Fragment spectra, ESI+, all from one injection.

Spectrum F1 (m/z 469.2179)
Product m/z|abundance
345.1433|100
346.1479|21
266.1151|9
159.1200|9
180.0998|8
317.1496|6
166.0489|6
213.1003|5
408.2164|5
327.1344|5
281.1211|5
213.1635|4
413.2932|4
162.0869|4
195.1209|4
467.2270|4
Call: No confident match or formula. RT = 4.5 min

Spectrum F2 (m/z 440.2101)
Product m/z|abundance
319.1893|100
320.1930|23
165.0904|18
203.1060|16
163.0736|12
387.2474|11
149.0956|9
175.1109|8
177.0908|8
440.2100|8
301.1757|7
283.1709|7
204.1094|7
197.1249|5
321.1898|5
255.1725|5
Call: Ion formula C22H34NO6S+; adduct and structure open. (p = 0.92). RT = 4.6 min.
Assigned peaks: 149.0956 C10H13O+; 165.0904 C10H13O2+; 175.1109 C12H15O+; 177.0908 C11H13O2+; 203.1060 C13H15O2+; 255.1725 C18H23O+; 283.1709 C16H27O2S+; 319.1893 C19H27O4+; 440.2100 precursor

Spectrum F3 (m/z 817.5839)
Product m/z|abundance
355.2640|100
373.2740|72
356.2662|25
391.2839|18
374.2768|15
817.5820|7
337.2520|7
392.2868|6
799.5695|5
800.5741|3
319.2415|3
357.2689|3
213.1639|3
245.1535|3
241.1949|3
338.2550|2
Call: Ion formula C48H81O10+; adduct and structure open. Class: Steroids and steroid derivatives. (p = 1.00). RT = 4.7 min.
Assigned peaks: 337.2520 C24H33O+; 355.2640 C24H35O2+; 373.2740 C24H37O3+; 391.2839 C24H39O4+; 799.5695 C48H79O9+ (H2O lost); 817.5820 precursor

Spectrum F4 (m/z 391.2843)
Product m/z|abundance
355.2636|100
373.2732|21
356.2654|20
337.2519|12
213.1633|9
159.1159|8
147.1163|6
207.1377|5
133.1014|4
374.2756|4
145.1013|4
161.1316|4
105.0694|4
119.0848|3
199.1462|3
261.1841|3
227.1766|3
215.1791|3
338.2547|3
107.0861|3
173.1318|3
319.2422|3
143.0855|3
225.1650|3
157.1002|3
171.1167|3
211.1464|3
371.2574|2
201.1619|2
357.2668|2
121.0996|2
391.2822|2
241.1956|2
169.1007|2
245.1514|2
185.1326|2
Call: Ion formula C24H39O4+; adduct and structure open. Class: Steroids and steroid derivatives. (p = 1.00). RT = 4.7 min.
Assigned peaks: 105.0694 C8H9+; 133.1014 C10H13+; 145.1013 C11H13+; 147.1163 C11H15+; 159.1159 C12H15+; 161.1316 C12H17+; 207.1377 C13H19O2+; 213.1633 C16H21+; 337.2519 C24H33O+ (3 H2O lost); 355.2636 C24H35O2+ (2 H2O lost); 373.2732 C24H37O3+ (H2O lost); 391.2822 precursor

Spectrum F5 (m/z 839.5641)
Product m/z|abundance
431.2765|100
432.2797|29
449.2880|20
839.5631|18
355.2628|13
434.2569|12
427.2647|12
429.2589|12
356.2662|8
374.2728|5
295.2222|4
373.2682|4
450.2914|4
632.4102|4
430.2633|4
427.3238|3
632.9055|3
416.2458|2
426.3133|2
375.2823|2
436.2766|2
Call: Ion formula C48H80NaO10+; adduct and structure open. Class: Steroids and steroid derivatives. (p = 1.00). RT = 4.7 min.
Assigned peaks: 295.2222 C16H32NaO3+; 355.2628 C24H35O2+; 839.5631 precursor

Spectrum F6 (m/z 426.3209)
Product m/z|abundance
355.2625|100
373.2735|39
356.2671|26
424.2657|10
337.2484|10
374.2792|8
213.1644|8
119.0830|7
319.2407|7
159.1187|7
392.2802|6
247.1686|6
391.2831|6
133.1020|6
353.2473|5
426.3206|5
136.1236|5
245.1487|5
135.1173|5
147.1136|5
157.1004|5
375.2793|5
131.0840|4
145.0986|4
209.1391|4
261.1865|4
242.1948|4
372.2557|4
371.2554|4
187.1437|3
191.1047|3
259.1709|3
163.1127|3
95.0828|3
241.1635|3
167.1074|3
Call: [M+NH4]+ of C24H40O5: cholic acid, CC(CCC(=O)O)C1CCC2C3C(O)CC4CC(O)CCC4(C)C3CC(O)C12C, or an isomer much like it. (p = 0.95). RT = 4.7 min.
Candidates for C24H40O5 [M+NH4]+, with the chance of each: cholic acid, CC(CCC(=O)O)C1CCC2C3C(O)CC4CC(O)CCC4(C)C3CC(O)C12C: 0.43; Muricholic acid, CC(CCC(=O)O)C1CCC2C3C(O)C(O)C4CC(O)CCC4(C)C3CCC12C: 0.10; CC(CCC(=O)O)C1C(O)CC2C3C(O)CC4CCCCC4(C)C3CC(O)C21C: 0.07; CC(CCC(=O)O)C1CC(O)C2C3CCC4CC(O)CCC4(C)C3C(O)CC12C: 0.05; 1,3,12-Trihydroxycholan-24-oic acid, CC(CCC(=O)O)C1CCC2C3CCC4CC(O)CC(O)C4(C)C3CC(O)C12C: 0.04; none of these: 0.31
Assigned peaks: 135.1173 C10H15+; 157.1004 C12H13+; 209.1391 C9H21O5+; 213.1644 C16H21+; 355.2625 C24H35O2+ (H9NO3 lost); 373.2735 C24H37O3+ (2 H2O + NH3 lost); 391.2831 C24H39O4+ (H2O + NH3 lost); 392.2802 C23H38NO4+ (CH6O lost); 426.3206 precursor

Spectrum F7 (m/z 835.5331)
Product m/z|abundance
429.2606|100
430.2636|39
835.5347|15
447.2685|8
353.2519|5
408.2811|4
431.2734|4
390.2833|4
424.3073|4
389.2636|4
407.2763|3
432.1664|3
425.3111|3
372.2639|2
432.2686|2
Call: Ion formula C48H76NaO10+; adduct and structure open. Class: Steroids and steroid derivatives. (p = 0.97). RT = 5.0 min.
Assigned peaks: 353.2519 C17H37O7+; 835.5347 precursor

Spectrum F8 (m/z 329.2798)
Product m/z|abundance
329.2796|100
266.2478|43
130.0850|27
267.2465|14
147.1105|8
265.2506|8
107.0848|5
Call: Ion C18H37N2O3+, likely [M+H]+ of C18H36N2O3; structure open. Class: Carboxylic acids and derivatives. (p = 0.96). RT = 5.1 min.
Candidates for C18H36N2O3 [M+H]+, with the chance of each: Lauroyl Lysine, CCCCCCCCCCCC(=O)NCCCCC(N)C(=O)O: 0.22; Lys-C12:0, CCCCCCCCCCCC(=O)NC(CCCCN)C(=O)O: 0.09; none of these: 0.69
Assigned peaks: 107.0848 C8H11+; 130.0850 C6H12NO2+; 266.2478 C17H32NO+ (CH5NO2 lost); 329.2796 precursor

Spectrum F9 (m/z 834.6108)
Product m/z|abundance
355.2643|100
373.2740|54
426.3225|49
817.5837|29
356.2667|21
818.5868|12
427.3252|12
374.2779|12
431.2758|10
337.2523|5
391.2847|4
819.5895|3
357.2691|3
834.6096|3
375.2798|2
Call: Ion formula C48H84NO10+; adduct and structure open. Class: Steroids and steroid derivatives. (p = 0.97). RT = 5.2 min.
Assigned peaks: 337.2523 C24H33O+; 355.2643 C24H35O2+; 373.2740 C24H37O3+; 426.3225 C24H44NO5+; 431.2758 C26H39O5+; 817.5837 C48H81O10+ (NH3 lost); 834.6096 precursor

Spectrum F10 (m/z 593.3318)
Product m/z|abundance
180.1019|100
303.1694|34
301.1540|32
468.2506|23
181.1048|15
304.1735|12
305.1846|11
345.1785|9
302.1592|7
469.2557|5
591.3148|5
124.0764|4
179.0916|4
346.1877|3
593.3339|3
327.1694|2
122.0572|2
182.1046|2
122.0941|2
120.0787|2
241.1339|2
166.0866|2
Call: Ion C33H45N4O6+, likely [M+H]+ of C33H44N4O6; structure open. Class: Tetrapyrroles and derivatives. (p = 0.95). RT = 5.2 min.
Candidates for C33H44N4O6 [M+H]+, with the chance of each: Urobilinogen, CCC1=C(C)C(Cc2[nH]c(Cc3[nH]c(CC4NC(=O)C(C)=C4CC)c(C)c3CCC(=O)O)c(CCC(=O)O)c2C)NC1=O: 0.47; CCC1=C(C)C(Cc2[nH]c(Cc3[nH]c(CC4NC(=O)C(CC)=C4C)c(C)c3CCC(=O)O)c(CCC(=O)O)c2C)NC1=O: 0.14; none of these: 0.39
Assigned peaks: 124.0764 C7H10NO+; 180.1019 C10H14NO2+; 301.1540 C17H21N2O3+; 303.1694 C17H23N2O3+; 305.1846 C17H25N2O3+; 345.1785 C19H25N2O4+; 593.3339 precursor

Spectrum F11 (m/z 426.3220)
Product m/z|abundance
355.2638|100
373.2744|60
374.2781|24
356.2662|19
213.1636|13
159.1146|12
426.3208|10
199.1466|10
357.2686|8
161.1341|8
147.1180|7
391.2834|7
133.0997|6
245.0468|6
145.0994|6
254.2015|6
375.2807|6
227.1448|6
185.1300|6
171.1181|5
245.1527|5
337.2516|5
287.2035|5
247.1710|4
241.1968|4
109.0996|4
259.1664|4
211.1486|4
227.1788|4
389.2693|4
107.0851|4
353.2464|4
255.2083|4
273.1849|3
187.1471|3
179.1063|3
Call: C24H40O5, seen as [M+NH4]+. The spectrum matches cholic acid, CC(CCC(=O)O)C1CCC2C3C(O)CC4CC(O)CCC4(C)C3CC(O)C12C (MSI level 2). Class: Steroids and steroid derivatives. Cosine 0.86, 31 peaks. May be an in-source fragment of F9. RT = 5.2 min.
Assigned peaks: 107.0851 C8H11+; 199.1466 C15H19+; 213.1636 C16H21+; 227.1788 C17H23+; 337.2516 C24H33O+ (H11NO4 lost); 355.2638 C24H35O2+ (H9NO3 lost); 373.2744 C24H37O3+ (2 H2O + NH3 lost); 391.2834 C24H39O4+ (H2O + NH3 lost); 426.3208 precursor

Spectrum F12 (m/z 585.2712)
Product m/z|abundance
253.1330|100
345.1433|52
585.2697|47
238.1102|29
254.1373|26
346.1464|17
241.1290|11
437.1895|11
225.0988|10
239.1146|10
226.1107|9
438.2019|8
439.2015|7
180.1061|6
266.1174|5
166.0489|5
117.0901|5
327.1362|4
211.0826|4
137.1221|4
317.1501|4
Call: Ion C33H37N4O6+, likely [M+H]+ of C33H36N4O6; structure open. Class: Tetrapyrroles and derivatives. (p = 0.95). RT = 5.8 min.
Candidates for C33H36N4O6 [M+H]+, with the chance of each: C=CC1=C(C)C(=Cc2[nH]c(Cc3[nH]c(C=C4NC(=O)C(C)=C4CCC(=O)O)c(CCC(=O)O)c3C)c(C)c2C=C)NC1=O: 0.07; C=CC1=C(C)C(=O)NC1=Cc1[nH]c(Cc2[nH]c(C=C3NC(=O)C(C)=C3CCC(=O)O)c(CCC(=O)O)c2C)c(C)c1C=C: 0.06; C=CC1=C(C)C(=O)NC1=Cc1[nH]c(Cc2[nH]c(C=C3NC(=O)C(C)=C3CCC(=O)O)c(CCC(=O)O)c2C)c(C=C)c1C: 0.05; none of these: 0.82
Assigned peaks: 117.0901 C6H13O2+; 166.0489 C8H8NO3+; 211.0826 C8H11N4O3+; 225.0988 C9H13N4O3+; 238.1102 C15H14N2O+•; 241.1290 C10H17N4O3+; 253.1330 C16H17N2O+; 266.1174 C17H16NO2+; 327.1362 C23H19O2+; 345.1433 C18H21N2O5+; 437.1895 C31H23N3+•; 438.2019 C24H28N3O5+; 439.2015 C28H27N2O3+; 585.2697 precursor

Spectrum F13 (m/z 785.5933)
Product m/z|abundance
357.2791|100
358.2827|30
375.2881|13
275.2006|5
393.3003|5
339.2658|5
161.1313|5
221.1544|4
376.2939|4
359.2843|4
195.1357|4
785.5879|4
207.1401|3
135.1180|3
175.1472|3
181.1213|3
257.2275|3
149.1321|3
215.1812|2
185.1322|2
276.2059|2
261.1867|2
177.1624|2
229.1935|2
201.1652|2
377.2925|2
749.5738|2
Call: Ion formula C48H81O8+; adduct and structure open. Class: Steroids and steroid derivatives. (p = 1.00). RT = 5.9 min.
Candidates for C24H40O4 [2M+H]+, with the chance of each: ChenoDeoxyCholic acid, CC(CCC(=O)O)C1CCC2C3C(O)CC4CC(O)CCC4(C)C3CCC12C: 0.30; Hyodeoxycholic acid, CC(CCC(=O)O)C1CCC2C3CC(O)C4CC(O)CCC4(C)C3CCC12C: 0.06; none of these: 0.64
Assigned peaks: 161.1313 C12H17+; 221.1544 C14H21O2+; 275.2006 C18H27O2+; 339.2658 C24H35O+; 357.2791 C24H37O2+; 375.2881 C24H39O3+; 393.3003 C24H41O4+; 785.5879 precursor

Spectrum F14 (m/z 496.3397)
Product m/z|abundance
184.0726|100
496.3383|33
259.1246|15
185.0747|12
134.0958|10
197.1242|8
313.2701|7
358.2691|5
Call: Ion formula C24H51NO7P+; adduct and structure open. (p = 0.99). RT = 6.7 min.
Assigned peaks: 134.0958 C9H12N+; 184.0726 C5H15NO4P+; 496.3383 precursor

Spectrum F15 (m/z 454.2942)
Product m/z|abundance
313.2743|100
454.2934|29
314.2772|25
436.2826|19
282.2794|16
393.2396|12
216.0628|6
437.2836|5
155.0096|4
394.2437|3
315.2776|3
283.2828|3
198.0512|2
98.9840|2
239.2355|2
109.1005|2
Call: Level 3: LPE 16:0 | C21H44NO7P | [M+H]+. RT = 6.8 min.
Assigned peaks: 216.0628 C5H15NO6P+; 282.2794 C18H36NO+; 313.2743 C19H37O3+; 393.2396 C19H38O6P+ (C2H7NO lost); 436.2826 C21H43NO6P+ (H2O lost); 454.2934 precursor

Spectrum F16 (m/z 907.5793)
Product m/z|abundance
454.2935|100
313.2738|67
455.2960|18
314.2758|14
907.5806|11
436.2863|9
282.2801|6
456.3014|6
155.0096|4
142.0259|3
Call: Ion formula C42H89N2O14P2+; adduct and structure open. Class: Glycerophospholipids. (p = 1.00). RT = 6.8 min.
Assigned peaks: 155.0096 C3H8O5P+; 282.2801 C18H36NO+; 313.2738 C19H37O3+; 907.5806 precursor

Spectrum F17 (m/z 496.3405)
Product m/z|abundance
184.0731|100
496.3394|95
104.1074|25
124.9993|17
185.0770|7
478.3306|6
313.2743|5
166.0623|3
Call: [M+H]+ of LPC 16:0, C24H50NO7P (rule-based lipid annotation). RT = 6.9 min.
Assigned peaks: 104.1074 C5H14NO+; 124.9993 C2H6O4P+; 184.0731 C5H15NO4P+; 313.2743 C19H37O3+; 478.3306 C24H49NO6P+ (H2O lost); 496.3394 precursor

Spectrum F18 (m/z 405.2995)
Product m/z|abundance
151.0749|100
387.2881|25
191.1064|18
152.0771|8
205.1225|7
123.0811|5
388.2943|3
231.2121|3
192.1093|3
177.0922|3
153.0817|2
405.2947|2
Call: Ion formula C25H41O4+; adduct and structure open. Class: Prenol lipids. (p = 1.00). RT = 6.9 min.
Assigned peaks: 123.0811 C8H11O+; 151.0749 C9H11O2+; 191.1064 C12H15O2+; 205.1225 C13H17O2+; 387.2881 C25H39O3+ (H2O lost); 405.2947 precursor

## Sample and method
Species: Homo sapiens
Instrument: maXis
Study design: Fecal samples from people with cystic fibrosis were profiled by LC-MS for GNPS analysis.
Clinical group: cystic fibrosis
Material: feces
Dataset: CF Fecal study
Repository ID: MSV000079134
